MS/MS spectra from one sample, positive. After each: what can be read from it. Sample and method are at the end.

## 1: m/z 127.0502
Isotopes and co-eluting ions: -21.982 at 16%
    127.0503[1000] C5H7N2O2+ (precursor)
    110.0237[365] C5H4NO2+ (NH3 lost)
    109.0395[90] C5H5N2O+ (H2O lost)
    84.0450[112] C4H6NO+ (HNCO lost)
    82.0292[29] C4H4NO+ (CH3NO lost)
    56.0498[16] C3H6N+ (C2HNO2 lost)
    54.0342[17] C3H4N+ (C2H3NO2 lost)
ID: Level 2: Thymine | C5H6N2O2 | [M+H]+ | Cc1cnc(O)nc1O. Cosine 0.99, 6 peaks. Retention 2.2 min. Collision energy 30.

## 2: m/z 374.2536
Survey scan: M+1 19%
    374.2534[1000] C19H36NO6+ (precursor)
    297.1692[76] C16H25O5+ (C3H11NO lost)
    215.1396[90]
    153.1273[67] C10H17O+
    135.1169[138] C10H15+
    116.0705[118] C5H10NO2+
    86.0970[59] C5H12N+
    85.0289[75] C4H5O2+
    69.0700[61] C5H9+
    60.0810[55] C3H10N+
ID: [M+H]+ of CAR 12:1;O2, C19H35NO6 (rule-based lipid annotation). Only the carbons, unsaturation and extra oxygens of the chain are known. Retention 2.6 min. Collision energy 30.

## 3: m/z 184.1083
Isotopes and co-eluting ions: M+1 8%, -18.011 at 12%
    184.1081[206] C8H14N3O2+ (precursor)
    166.0977[1000] C8H12N3O+ (H2O lost)
    166.0502[158]
    138.1028[151] C7H12N3+ (CH2O2 lost)
    114.0660[50] C4H8N3O+ (C4H6O lost)
    70.0652[178] C4H8N+
ID: Composition C8H14N3O2+; not identified further. Retention 2.5 min. Collision energy 30.

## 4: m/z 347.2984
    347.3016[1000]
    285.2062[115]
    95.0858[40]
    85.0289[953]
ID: Unassigned. Retention 2.2 min. Collision energy 30.

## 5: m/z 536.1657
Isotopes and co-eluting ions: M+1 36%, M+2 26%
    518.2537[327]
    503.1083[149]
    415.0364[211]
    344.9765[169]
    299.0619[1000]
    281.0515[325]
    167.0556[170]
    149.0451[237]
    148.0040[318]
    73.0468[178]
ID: No confident match or formula. Retention 2.4 min. Collision energy 30.

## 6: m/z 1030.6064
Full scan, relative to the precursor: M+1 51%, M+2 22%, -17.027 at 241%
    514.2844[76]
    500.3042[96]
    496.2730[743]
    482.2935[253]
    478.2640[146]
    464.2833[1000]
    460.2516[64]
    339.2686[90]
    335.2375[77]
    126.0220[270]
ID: No confident match or formula. Retention 2.4 min. Collision energy 30.

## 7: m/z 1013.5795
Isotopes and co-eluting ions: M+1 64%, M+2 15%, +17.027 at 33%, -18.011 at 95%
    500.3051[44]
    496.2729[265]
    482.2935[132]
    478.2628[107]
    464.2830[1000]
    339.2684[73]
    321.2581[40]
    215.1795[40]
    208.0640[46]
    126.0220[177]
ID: No annotation. Retention 2.4 min. Collision energy 30.

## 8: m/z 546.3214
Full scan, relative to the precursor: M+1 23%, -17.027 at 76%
    468.2778[120] C25H42NO5S+ (CH6N2O2 lost)
    450.2675[1000] C25H40NO4S+ (CH8N2O3 lost)
    325.2532[110] C23H33O+
    307.2422[57]
    283.2416[93] C21H31+
    201.1636[63] C15H21+
    126.0222[93] C2H8NO3S+
ID: Composition C26H48N3O7S+; not identified further. Another ion of the same compound would help confirm this. Retention 2.6 min. Collision energy 30.

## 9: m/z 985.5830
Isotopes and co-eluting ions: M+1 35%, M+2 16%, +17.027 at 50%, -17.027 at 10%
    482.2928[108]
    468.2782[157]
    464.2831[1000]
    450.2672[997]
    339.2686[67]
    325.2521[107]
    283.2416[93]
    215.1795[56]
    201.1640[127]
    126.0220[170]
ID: No annotation. Retention 2.6 min. Collision energy 30.

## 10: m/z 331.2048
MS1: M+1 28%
    331.2048[1000] C16H31N2O3S+ (precursor)
    314.1786[212] C16H28NO3S+ (NH3 lost)
    286.1837[111] C15H28NO2S+ (CH3NO lost)
    285.1992[51] C15H29N2OS+ (CH2O2 lost)
    268.1729[307] C15H26NOS+ (CH5NO2 lost)
    251.1464[88] C15H23OS+ (CH8N2O2 lost)
    210.1854[729] C13H24NO+
    97.0109[88] C5H5S+
    95.0858[41] C7H11+
    81.0705[45] C6H9+
ID: Composition C16H31N2O3S+; not identified further. Likely class: Carboxylic acids and derivatives. Retention 2.3 min. Collision energy 30.

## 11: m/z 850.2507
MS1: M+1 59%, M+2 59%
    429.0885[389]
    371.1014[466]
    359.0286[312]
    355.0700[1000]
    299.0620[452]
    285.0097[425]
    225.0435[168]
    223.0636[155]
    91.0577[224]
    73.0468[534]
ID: No confident match or formula. Retention 2.5 min. Collision energy 30.

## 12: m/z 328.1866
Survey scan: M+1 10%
    328.1911[87]
    282.1815[603] C14H24N3O3+ (CH2O2 lost)
    211.1077[144] C10H15N2O3+
    183.1130[1000] C9H15N2O2+
    169.0976[82] C8H13N2O2+
    155.1181[481] C8H15N2O+
    141.1023[143] C7H13N2O+
    138.0916[79] C8H12NO+
    115.0503[275] C4H7N2O2+
    72.0808[134] C4H10N+
ID: Ion formula probably C15H26N3O5+. Retention 2.3 min. Collision energy 30.

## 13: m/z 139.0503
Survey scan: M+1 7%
    139.0504[1000] C6H7N2O2+ (precursor)
    121.0397[815] C6H5N2O+ (H2O lost)
    95.0607[170] C5H7N2+ (CO2 lost)
    93.0452[125] C5H5N2+ (CH2O2 lost)
ID: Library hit: Urocanic acid; C6H6N2O2; [M+H]+; OC(=O)C=Cc1c[nH]cn1. Belongs to Organoheterocyclic compounds > Azoles. Retention 2.4 min. Collision energy 30.

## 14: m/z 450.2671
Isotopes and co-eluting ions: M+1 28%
    450.2673[1000] C25H40NO4S+ (precursor)
    325.2526[328] C23H33O+
    307.2421[112] C23H31+
    283.2419[250] C21H31+
    215.1797[70] C16H23+
    201.1639[210] C15H21+
    175.1481[79] C13H19+
    161.1325[81] C12H17+
    126.0220[186] C2H8NO3S+
    121.1012[73] C9H13+
ID: Composition C25H40NO4S+; not identified further. Likely class: Steroids and steroid derivatives. Retention 2.6 min. Collision energy 30.

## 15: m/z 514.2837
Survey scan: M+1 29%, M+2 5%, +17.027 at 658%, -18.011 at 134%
    496.2730[524] C26H42NO6S+ (H2O lost)
    478.2625[527] C26H40NO5S+ (2 H2O lost)
    460.2516[298] C26H38NO4S+ (3 H2O lost)
    371.2583[157] C24H35O3+
    353.2477[273] C24H33O2+
    335.2369[312] C24H31O+
    317.2269[76] C24H29+
    307.2416[48] C23H31+
    159.1170[66] C12H15+
    126.0220[1000] C2H8NO3S+
ID: Composition C26H44NO7S+; not identified further. Likely class: Steroids and steroid derivatives. Retention 2.4 min. Collision energy 30.

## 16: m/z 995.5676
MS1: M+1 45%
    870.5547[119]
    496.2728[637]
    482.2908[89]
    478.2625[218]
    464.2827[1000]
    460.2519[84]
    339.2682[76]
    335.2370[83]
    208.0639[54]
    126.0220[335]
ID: Not annotated. Retention 2.4 min. Collision energy 30.

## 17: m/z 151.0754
    151.0755[1000] C9H11O2+ (precursor)
    123.0805[271] C8H11O+ (CO lost)
    105.0700[30] C8H9+ (CH2O2 lost)
    95.0858[144] C7H11+ (C2O2 lost)
    93.0702[16] C7H9+ (C2H2O2 lost)
    81.0703[17] C6H9+ (C3H2O2 lost)
    69.0336[14] C4H5O+ (C5H6O lost)
    67.0544[57] C5H7+ (C4H4O2 lost)
ID: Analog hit: 4-Methylcatechol | Cc1ccc(O)c(O)c1 | [M+H]+ | delta +26.0157 | +C2H2. That gives C9H10O2 ([M+H]+). Probably C2H2 more (two carbons and a double bond); the site is not known. The formula is firmer than the structure. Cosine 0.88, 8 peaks. Retention 2.4 min. Collision energy 30.

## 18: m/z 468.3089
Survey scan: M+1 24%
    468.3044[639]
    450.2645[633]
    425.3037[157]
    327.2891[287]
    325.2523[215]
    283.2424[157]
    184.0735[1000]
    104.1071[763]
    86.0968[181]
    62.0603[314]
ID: No annotation. Retention 2.4 min. Collision energy 30.

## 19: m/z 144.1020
    144.1022[221] C7H14NO2+ (precursor)
    121.9666[150]
    73.0284[73] C3H5O2+ (C4H9N lost)
    70.0652[1000] C4H8N+ (C3H6O2 lost)
ID: Composition C7H14NO2+; not identified further. Retention 2.6 min. Collision energy 30.

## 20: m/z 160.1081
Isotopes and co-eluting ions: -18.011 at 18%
    160.1082[578] C6H14N3O2+ (precursor)
    128.0821[48] C5H10N3O+ (CH4O lost)
    118.0861[76] C5H12NO2+ (CH2N2 lost)
    101.0599[1000] C5H9O2+ (CH5N3 lost)
    86.0606[63] C4H8NO+ (C2H6N2O lost)
    59.0494[131] C3H7O+
ID: Likely formula C6H13N3O2 ([M+H]+, ion C6H14N3O2+). Retention 2.5 min. Collision energy 30.
Structure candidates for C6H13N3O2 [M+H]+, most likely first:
0.49 Guanidinobutyric acid methyl ester, COC(=O)CCCNC(=N)N
0.51 none of these

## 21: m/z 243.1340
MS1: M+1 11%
    243.1346[288] C11H19N2O4+ (precursor)
    225.1242[50] C11H17N2O3+ (H2O lost)
    197.1286[1000] C10H17N2O2+ (CH2O2 lost)
    141.0658[40] C6H9N2O2+
    132.1020[643] C6H14NO2+
    129.0658[161] C5H9N2O2+
    86.0969[920] C5H12N+
    84.0449[697] C4H6NO+
ID: Composition C11H19N2O4+; not identified further. Likely class: Carboxylic acids and derivatives. Retention 2.5 min. Collision energy 30.

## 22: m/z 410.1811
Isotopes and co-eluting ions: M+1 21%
    410.1811[727] C20H28NO8+ (precursor)
    395.1529[54]
    234.1490[1000] C14H20NO2+
    219.1223[50]
    218.1179[198] C13H16NO2+
    217.1229[75] C14H17O2+
    190.0862[42] C11H12NO2+
    189.1277[40] C13H17O+
    85.0289[48] C4H5O2+
ID: Likely formula C20H27NO8 ([M+H]+, ion C20H28NO8+). Retention 2.4 min. Collision energy 30.

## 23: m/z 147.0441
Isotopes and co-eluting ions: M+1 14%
    147.0442[765] C9H7O2+ (precursor)
    123.9643[51]
    119.0492[1000] C8H7O+ (CO lost)
    91.0546[413] C7H7+ (C2O2 lost)
ID: Composition C9H7O2+; not identified further. May be an in-source fragment. Retention 2.1 min. Collision energy 30.

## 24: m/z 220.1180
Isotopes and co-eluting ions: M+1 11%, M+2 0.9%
    220.1181[656] C9H18NO5+ (precursor)
    202.1075[435] C9H16NO4+ (H2O lost)
    184.0970[275] C9H14NO3+ (2 H2O lost)
    124.0758[117] C7H10NO+ (C2H8O4 lost)
    116.0342[140] C4H6NO3+ (*C(=O)NCCC(=O)O)
    103.0755[76] C5H11O2+ (*C(O)C(C)(C)CO)
    98.0238[117] C4H4NO2+
    90.0553[1000] C3H8NO2+
    85.0653[74] C5H9O+
    72.0444[103] C3H6NO+
ID: pantothenic acid, C9H17NO5, [M+H]+, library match (level 2). SMILES CC(C)(CO)C(O)C(=O)NCCC(=O)O. Belongs to Organic oxygen compounds > Organooxygen compounds. Retention 2.2 min. Collision energy 30.

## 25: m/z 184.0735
    184.0740[1000] C5H15NO4P+ (precursor)
    166.0859[22]
    166.0500[351]
    148.0394[115]
    142.0867[18]
    124.9999[295] C2H6O4P+ (C3H9N lost)
    124.0758[73]
    89.0424[25]
    86.0969[443] C5H12N+ (H3PO4 lost)
    60.0811[101] C3H10N+
ID: Composition C5H15NO4P+; not identified further. Retention 2.2 min. Collision energy 30.

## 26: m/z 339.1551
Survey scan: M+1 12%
    339.1569[109] C16H23N2O6+ (precursor)
    321.2579[180]
    234.1126[201] C13H16NO3+
    211.1488[44]
    189.1237[218] C8H17N2O3+
    185.1325[56] C14H17+
    171.1130[60] C8H15N2O2+
    151.0391[1000] C8H7O3+
    129.1022[128] C6H13N2O+
    84.0813[72] C5H10N+
ID: Likely formula C16H22N2O6 ([M+H]+, ion C16H23N2O6+). Likely class: Carboxylic acids and derivatives. Retention 2.5 min. Collision energy 30.
Structure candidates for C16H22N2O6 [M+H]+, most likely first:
0.12 COc1cccc(C(=O)NCCCCC(NC(C)=O)C(=O)O)c1O (in silico)
0.03 COc1cc(C(=O)NCCCCC(NC(C)=O)C(=O)O)ccc1O (in silico)
0.85 none of these

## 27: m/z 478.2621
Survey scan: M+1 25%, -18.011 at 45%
    478.2623[1000] C26H40NO5S+ (precursor)
    460.2515[552] C26H38NO4S+ (H2O lost)
    353.2475[554] C24H33O2+
    335.2371[727] C24H31O+
    317.2268[160] C24H29+
    306.2791[266] C20H36NO+
    208.0640[164] C7H14NO4S+
    175.1122[101] C12H15O+
    159.1170[110] C12H15+
    126.0220[519] C2H8NO3S+
ID: Composition C26H40NO5S+; not identified further. May be an in-source fragment. Retention 2.4 min. Collision energy 30.

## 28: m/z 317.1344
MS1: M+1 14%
    207.9449[69]
    148.0605[1000] C5H10NO4+
    142.0865[663] C7H12NO2+
    130.0500[500] C5H8NO3+
    124.0757[64] C7H10NO+
    102.0551[524] C4H8NO2+
    87.1001[70]
    86.0969[153] C5H12N+
    84.0449[333] C4H6NO+
    72.0808[408] C4H10N+
ID: Likely formula C13H20N2O7 ([M+H]+, ion C13H21N2O7+). Likely class: Carboxylic acids and derivatives. Retention 2.2 min. Collision energy 30.
Structure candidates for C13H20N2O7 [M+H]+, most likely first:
0.12 CC(=O)C(=O)NC(C(=O)NC(CCC(=O)O)C(=O)O)C(C)C (in silico)
0.88 none of these

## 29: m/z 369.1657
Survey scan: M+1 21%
    369.1649[79] C17H25N2O7+ (precursor)
    264.1231[107] C14H18NO4+
    189.1236[97] C8H17N2O3+
    181.0497[1000] C9H9O4+
    129.1022[69] C6H13N2O+
ID: Likely formula C17H24N2O7 ([M+H]+, ion C17H25N2O7+). Retention 2.4 min. Collision energy 30.
Structure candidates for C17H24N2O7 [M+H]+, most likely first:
0.21 COc1cc(C(=O)NCCCCC(NC(C)=O)C(=O)O)cc(OC)c1O (in silico)
0.79 none of these

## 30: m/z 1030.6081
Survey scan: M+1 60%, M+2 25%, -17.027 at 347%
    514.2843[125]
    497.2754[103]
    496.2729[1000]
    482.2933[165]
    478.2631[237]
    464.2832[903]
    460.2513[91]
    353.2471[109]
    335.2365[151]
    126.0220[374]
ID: Not annotated. Retention 2.5 min. Collision energy 30.

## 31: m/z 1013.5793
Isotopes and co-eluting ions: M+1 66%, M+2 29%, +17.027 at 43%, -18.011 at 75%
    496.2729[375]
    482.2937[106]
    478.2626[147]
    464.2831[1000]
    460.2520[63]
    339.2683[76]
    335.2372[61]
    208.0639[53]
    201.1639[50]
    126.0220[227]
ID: Unassigned. Retention 2.4 min. Collision energy 30.

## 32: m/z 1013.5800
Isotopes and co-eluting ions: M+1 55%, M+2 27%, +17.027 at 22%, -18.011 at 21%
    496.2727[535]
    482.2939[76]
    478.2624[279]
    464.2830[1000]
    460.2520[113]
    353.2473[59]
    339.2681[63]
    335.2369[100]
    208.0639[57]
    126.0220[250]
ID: No confident match or formula. Retention 2.5 min. Collision energy 30.

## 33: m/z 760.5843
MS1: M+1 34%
    760.5863[61] C42H83NO8P+ (precursor)
    475.1712[74]
    299.1393[237]
    184.0735[1000] C5H15NO4P+
    125.0000[47] C2H6O4P+
    86.0969[106] C5H12N+
ID: Lipid: PC 34:1 (C42H82NO8P, [M+H]+). Sum composition; the individual chains are not resolved. Retention 2.5 min. Collision energy 30.

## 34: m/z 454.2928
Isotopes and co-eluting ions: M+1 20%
    393.2420[74]
    313.2738[1000] C19H37O3+
    282.2794[229] C18H36NO+
    104.1071[96]
    95.0858[40] C7H11+
    85.1016[45] C6H13+
    71.0856[70] C5H11+
    62.0603[203] C2H8NO+
    57.0702[92] C4H9+
ID: lysophosphatidylethanolamine; LPE 16:0; C21H44NO7P; [M+H]+. Retention 2.4 min. Collision energy 30.

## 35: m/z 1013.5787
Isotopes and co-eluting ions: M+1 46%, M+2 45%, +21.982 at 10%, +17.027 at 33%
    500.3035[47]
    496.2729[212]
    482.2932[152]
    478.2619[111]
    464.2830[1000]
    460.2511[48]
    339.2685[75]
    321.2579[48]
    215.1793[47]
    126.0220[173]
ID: Unassigned. Retention 2.3 min. Collision energy 30.

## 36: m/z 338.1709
    338.1705[68] C16H24N3O5+ (precursor)
    320.1612[42] C16H22N3O4+ (H2O lost)
    296.1607[359] C14H22N3O4+ (C2H2O lost)
    278.1497[182] C14H20N3O3+ (C2H4O2 lost)
    254.1498[159] C12H20N3O3+ (C4H4O2 lost)
    233.1274[55]
    191.1180[1000] C11H15N2O+
ID: Composition C16H24N3O5+; not identified further. Likely class: Carboxylic acids and derivatives. Retention 2.3 min. Collision energy 30.

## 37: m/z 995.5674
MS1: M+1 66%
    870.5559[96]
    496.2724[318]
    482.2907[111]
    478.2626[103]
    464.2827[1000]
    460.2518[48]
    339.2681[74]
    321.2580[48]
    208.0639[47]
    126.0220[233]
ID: Not annotated. Retention 2.4 min. Collision energy 30.

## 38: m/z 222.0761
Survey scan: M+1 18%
    147.0442[1000] C9H7O2+ (C2H5NO2 lost)
    119.0493[53] C8H7O+
ID: Composition C11H12NO4+; not identified further. Retention 2.2 min. Collision energy 30.

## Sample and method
Mass spectrometer: Thermo Q Exactive HF hybrid Orbitrap
This injection: run type: pooled QC; material: Feces; chromatography: HILIC; XBridge BEH Amide (100 x 2.1mm,2.5um)
Data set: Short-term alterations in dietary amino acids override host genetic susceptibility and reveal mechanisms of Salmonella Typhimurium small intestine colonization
